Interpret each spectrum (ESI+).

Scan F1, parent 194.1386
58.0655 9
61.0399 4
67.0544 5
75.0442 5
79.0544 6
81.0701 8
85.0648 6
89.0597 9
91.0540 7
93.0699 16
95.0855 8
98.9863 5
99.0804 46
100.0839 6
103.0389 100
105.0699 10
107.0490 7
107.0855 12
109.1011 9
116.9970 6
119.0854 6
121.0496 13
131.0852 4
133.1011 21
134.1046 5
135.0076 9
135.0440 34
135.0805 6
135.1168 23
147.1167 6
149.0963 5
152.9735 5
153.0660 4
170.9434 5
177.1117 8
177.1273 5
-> The ion is C8H20NO4+. This ion alone may not settle the call. (p = 0.93). RT 3.0 min.

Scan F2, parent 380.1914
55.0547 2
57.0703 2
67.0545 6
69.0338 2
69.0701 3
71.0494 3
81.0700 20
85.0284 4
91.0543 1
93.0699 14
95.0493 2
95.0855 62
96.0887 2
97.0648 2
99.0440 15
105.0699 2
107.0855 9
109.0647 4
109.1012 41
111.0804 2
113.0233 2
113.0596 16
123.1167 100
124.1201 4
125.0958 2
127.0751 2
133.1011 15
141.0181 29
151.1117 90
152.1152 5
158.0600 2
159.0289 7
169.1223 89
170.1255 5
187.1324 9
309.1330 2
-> Fragment formulas: 169.1223 C10H17O2+, 151.1117 C10H15O+, 123.1167 C9H15+, 95.0855 C7H11+. Ion C16H30NO9+, likely [M+NH4]+ of C16H26O9; structure open. (p = 0.97). RT 3.1 min.

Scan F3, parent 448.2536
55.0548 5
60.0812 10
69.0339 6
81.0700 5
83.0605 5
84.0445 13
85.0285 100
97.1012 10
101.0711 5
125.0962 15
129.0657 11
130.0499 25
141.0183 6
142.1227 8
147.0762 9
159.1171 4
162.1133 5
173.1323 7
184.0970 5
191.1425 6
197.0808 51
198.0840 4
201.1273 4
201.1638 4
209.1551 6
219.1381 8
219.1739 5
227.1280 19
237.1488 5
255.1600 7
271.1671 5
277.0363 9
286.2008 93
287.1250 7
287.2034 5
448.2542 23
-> Main product ions: 286.2008 C15H28NO4+, 197.0808 C10H13O4+, 130.0499 C5H8NO3+, 85.0285 C4H5O2+. The ion is C21H38NO9+. (p = 0.99). RT 3.0 min.

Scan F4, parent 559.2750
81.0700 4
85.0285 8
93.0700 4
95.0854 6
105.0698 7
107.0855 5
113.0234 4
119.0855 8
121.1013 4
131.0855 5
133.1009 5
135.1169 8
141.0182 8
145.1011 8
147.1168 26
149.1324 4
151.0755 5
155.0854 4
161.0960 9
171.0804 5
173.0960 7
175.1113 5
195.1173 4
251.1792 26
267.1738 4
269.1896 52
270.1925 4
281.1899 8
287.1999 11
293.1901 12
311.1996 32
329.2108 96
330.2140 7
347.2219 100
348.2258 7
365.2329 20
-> Peaks explained: 347.2219 C21H31O4+, 329.2108 C21H29O3+. Ion C27H43O12+, likely [M+H]+ of C27H42O12; structure open. Class: Steroids and steroid derivatives. (p = 0.95). RT 3.0 min.

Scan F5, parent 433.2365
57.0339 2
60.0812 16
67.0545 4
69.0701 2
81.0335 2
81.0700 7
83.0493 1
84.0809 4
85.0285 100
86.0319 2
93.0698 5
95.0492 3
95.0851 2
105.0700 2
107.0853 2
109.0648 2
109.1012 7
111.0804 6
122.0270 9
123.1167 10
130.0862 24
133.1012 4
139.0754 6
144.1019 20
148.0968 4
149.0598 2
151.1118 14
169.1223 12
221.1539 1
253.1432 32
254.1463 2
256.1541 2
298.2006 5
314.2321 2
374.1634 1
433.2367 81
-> Assigned ions: 253.1432 C14H21O4+, 151.1118 C10H15O+, 144.1019 C7H14NO2+, 130.0862 C6H12NO2+, 85.0285 C4H5O2+, 60.0812 C3H10N+. Ion C20H37N2O6S+, likely [M+H]+ of C20H36N2O6S; structure open. (p = 0.93). RT 3.0 min.
Possible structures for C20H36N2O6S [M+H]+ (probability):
- 0.14 CCCCCC=CC(CC(=O)OC(CC(=O)[O-])C[N+](C)(C)C)SCC(N)C(=O)O (in silico)
- 0.03 CCCCCC=CC(CC(=O)OC(CCC(=O)[O-])[N+](C)(C)C)SCC(N)C(=O)O (in silico)
- 0.83 none of these

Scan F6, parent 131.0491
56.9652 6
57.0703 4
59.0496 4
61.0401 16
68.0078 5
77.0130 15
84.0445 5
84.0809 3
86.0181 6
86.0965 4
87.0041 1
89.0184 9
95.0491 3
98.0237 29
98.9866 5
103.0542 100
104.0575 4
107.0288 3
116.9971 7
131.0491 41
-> The ion is C9H7O+. (p = 0.94). RT 3.0 min.
Possible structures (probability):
- 0.05 Indenone, O=C1C=Cc2ccccc21 as [M+H]+
- 0.05 Cinnamic acid, O=C(O)C=Cc1ccccc1 as [M+H-H2O]+
- 0.90 none of these

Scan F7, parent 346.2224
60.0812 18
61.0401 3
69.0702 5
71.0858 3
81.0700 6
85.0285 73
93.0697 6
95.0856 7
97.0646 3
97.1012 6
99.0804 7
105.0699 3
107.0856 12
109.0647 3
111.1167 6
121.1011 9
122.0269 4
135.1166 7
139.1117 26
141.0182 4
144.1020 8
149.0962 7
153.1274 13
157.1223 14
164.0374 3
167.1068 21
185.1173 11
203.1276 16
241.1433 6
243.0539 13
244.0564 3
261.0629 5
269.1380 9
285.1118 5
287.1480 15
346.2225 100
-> Peaks explained: 167.1068 C10H15O2+, 139.1117 C9H15O+, 85.0285 C4H5O2+. Lipid: CAR 10:1;O2 (C17H31NO6, [M+H]+). RT 3.0 min.

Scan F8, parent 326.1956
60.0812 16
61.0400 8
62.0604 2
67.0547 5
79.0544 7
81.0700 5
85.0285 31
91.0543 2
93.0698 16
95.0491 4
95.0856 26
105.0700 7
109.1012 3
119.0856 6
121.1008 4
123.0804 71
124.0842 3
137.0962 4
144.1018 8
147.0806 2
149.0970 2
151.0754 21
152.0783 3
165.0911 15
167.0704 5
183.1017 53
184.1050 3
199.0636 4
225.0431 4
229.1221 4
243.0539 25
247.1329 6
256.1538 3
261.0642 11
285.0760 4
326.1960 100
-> Peaks explained: 183.1017 C10H15O3+, 151.0754 C9H11O2+, 123.0804 C8H11O+, 95.0856 C7H11+, 85.0285 C4H5O2+, 60.0812 C3H10N+. acylcarnitine; CAR 10:3;O; C17H27NO5; [M+H]+. Only the carbons, unsaturation and extra oxygens of the chain are known. RT 3.0 min.

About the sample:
Organism or sample type: Homo sapiens
MS platform: Q Exactive
Preparation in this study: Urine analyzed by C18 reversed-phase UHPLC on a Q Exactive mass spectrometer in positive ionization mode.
Clinical group: healthy
Material: urine
Method: C18 RP-UHPLC positive mode, Q Exactive
Data set: SEED Grants - - Urine
